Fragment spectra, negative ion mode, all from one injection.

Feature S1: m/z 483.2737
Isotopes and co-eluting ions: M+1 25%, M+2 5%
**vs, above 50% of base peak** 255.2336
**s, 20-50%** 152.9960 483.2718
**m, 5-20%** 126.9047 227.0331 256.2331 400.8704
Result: [M-H]- of LPG 16:0, C22H45O9P (rule-based lipid annotation). Branching and the place of the chain on the backbone are not determined. Observed at 7.2 min.
Peak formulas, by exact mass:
483.2718 = C22H44O9P- precursor
255.2336 = C16H31O2-
227.0331 = C6H12O7P-
152.9960 = C3H6O5P-

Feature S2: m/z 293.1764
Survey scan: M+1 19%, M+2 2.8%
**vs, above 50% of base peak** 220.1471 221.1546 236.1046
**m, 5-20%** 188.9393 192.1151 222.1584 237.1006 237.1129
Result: The ion is C17H25O4-. Observed at 13.8 min.
Peak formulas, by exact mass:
237.1129 = C13H17O4- (loss of C4H8)
236.1046 = C13H16O4-•
221.1546 = C14H21O2- (loss of C3H4O2)
220.1471 = C14H20O2-•

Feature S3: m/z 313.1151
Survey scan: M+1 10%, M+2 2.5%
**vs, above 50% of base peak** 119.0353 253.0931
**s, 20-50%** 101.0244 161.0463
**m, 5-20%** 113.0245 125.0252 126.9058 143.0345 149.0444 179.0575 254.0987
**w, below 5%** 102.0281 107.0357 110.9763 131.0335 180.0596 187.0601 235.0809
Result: C11H21O10-; most likely C9H18O8 as [M+CH3COO]-. No structure assigned. Observed at 0.5 min.
Structure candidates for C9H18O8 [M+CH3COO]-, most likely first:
3-(2,3-dihydroxypropoxy)-6-(hydroxymethyl)oxane-2,4,5-triol, OCC(O)COC1C(O)OC(CO)C(O)C1O (19%)
OCC(O)COC1OC(CO)C(O)C(O)C1O (12%)
2-(alpha-galactosyl)glycerol, OCC(CO)OC1OC(CO)C(O)C(O)C1O (9%)
6-(2,3-dihydroxypropoxymethyl)oxane-2,3,4,5-tetrol, OCC(O)COCC1OC(O)C(O)C(O)C1O (3%)
not listed (57%)
Peak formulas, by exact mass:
253.0931 = C9H17O8- (loss of C2H4O2)
161.0463 = C6H9O5-
143.0345 = C6H7O4-
125.0252 = C6H5O3-
119.0353 = C4H7O4-
113.0245 = C5H5O3-
101.0244 = C4H5O3-

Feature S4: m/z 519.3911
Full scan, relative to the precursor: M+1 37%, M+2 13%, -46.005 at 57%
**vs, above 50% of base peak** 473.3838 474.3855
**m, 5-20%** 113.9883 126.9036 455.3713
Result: The ion is C28H55O8-. Observed at 10.0 min.
Peak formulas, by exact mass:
473.3838 = C27H53O6- (loss of CH2O2)

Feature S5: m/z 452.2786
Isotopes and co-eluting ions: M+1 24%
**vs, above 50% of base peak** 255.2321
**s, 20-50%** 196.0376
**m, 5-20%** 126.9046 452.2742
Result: The ion is C21H43NO7P-. Observed at 7.6 min.
Peak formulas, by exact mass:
452.2742 = C21H43NO7P- precursor
255.2321 = C16H31O2-
196.0376 = C5H11NO5P-

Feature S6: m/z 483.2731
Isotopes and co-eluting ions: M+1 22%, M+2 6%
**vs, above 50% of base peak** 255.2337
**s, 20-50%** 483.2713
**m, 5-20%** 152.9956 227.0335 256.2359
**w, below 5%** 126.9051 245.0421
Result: [M-H]- of LPG 16:0, C22H45O9P (rule-based lipid annotation). Observed at 7.1 min.
Peak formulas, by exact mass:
483.2713 = C22H44O9P- precursor
255.2337 = C16H31O2-
227.0335 = C6H12O7P-
152.9956 = C3H6O5P-

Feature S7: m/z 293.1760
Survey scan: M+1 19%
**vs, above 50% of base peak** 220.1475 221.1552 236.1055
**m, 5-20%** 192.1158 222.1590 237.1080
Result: The ion is C17H25O4-. Observed at 5.5 min.
Peak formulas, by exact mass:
236.1055 = C13H16O4-•
221.1552 = C14H21O2- (loss of C3H4O2)
220.1475 = C14H20O2-•

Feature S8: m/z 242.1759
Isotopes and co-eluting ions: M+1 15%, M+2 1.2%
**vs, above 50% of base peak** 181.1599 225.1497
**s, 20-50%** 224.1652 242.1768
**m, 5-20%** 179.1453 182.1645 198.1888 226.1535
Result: C13H24NO3-; most likely C13H25NO3 as [M-H]-. No structure assigned. Likely class: Fatty Acyls. Observed at 9.6 min.
Structure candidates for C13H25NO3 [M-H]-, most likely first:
13-amino-13-oxotridecanoic acid, NC(=O)CCCCCCCCCCCC(=O)O (in silico) (17%)
not listed (83%)
Peak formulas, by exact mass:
242.1768 = C13H24NO3- precursor
225.1497 = C13H21O3- (loss of NH3)
224.1652 = C13H22NO2- (loss of H2O)
181.1599 = C12H21O- (loss of CH3NO2)

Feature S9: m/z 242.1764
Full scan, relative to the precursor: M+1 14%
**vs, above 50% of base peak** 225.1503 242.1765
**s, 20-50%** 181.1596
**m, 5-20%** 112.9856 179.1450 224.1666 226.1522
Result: C13H24NO3-; most likely C13H25NO3 as [M-H]-. No structure assigned. Likely class: Fatty Acyls. Observed at 9.5 min.
Structure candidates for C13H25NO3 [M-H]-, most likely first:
13-amino-13-oxotridecanoic acid, NC(=O)CCCCCCCCCCCC(=O)O (in silico) (18%)
not listed (82%)
Peak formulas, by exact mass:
242.1765 = C13H24NO3- precursor
225.1503 = C13H21O3- (loss of NH3)
224.1666 = C13H22NO2- (loss of H2O)
181.1596 = C12H21O- (loss of CH3NO2)
179.1450 = C12H19O- (loss of CH5NO2)

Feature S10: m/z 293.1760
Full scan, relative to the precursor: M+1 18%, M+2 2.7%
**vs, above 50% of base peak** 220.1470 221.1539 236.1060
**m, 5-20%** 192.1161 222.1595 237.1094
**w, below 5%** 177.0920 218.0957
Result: The ion is C17H25O4-. Likely class: Prenol lipids. Observed at 5.5 min.
Peak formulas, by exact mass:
236.1060 = C13H16O4-•
221.1539 = C14H21O2- (loss of C3H4O2)
220.1470 = C14H20O2-•

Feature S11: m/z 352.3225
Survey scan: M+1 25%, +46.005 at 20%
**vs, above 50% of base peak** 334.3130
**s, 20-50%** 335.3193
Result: C22H42NO2-; most likely C22H43NO2 as [M-H]-. No structure assigned. Observed at 8.8 min.
Peak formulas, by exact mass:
334.3130 = C22H40NO- (loss of H2O)

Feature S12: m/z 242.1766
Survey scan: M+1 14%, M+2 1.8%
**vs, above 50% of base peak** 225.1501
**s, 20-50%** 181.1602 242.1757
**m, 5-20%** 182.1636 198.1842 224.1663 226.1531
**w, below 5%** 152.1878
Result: C13H24NO3-; most likely C13H25NO3 as [M-H]-. No structure assigned. Likely class: Fatty Acyls. Observed at 9.7 min.
Structure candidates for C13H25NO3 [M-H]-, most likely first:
13-amino-13-oxotridecanoic acid, NC(=O)CCCCCCCCCCCC(=O)O (in silico) (17%)
not listed (83%)
Peak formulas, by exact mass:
242.1757 = C13H24NO3- precursor
225.1501 = C13H21O3- (loss of NH3)
224.1663 = C13H22NO2- (loss of H2O)
181.1602 = C12H21O- (loss of CH3NO2)

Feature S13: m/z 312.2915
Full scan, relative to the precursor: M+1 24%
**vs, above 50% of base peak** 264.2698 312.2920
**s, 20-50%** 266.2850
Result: The ion is C19H38NO2-. Observed at 10.6 min.
Peak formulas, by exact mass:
312.2920 = C19H38NO2- precursor
266.2850 = C18H36N- (loss of CH2O2)
264.2698 = C18H34N- (loss of CH4O2)

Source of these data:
Organism: Asparagopsis taxiformis
Mass spectrometer: Bruker timsTOF
Extract: crude extract
Time: Summer
Sampling year: 2022
Material: gametophyte thalli
Sample metadata: site: Bat galim; temp: 30
Study: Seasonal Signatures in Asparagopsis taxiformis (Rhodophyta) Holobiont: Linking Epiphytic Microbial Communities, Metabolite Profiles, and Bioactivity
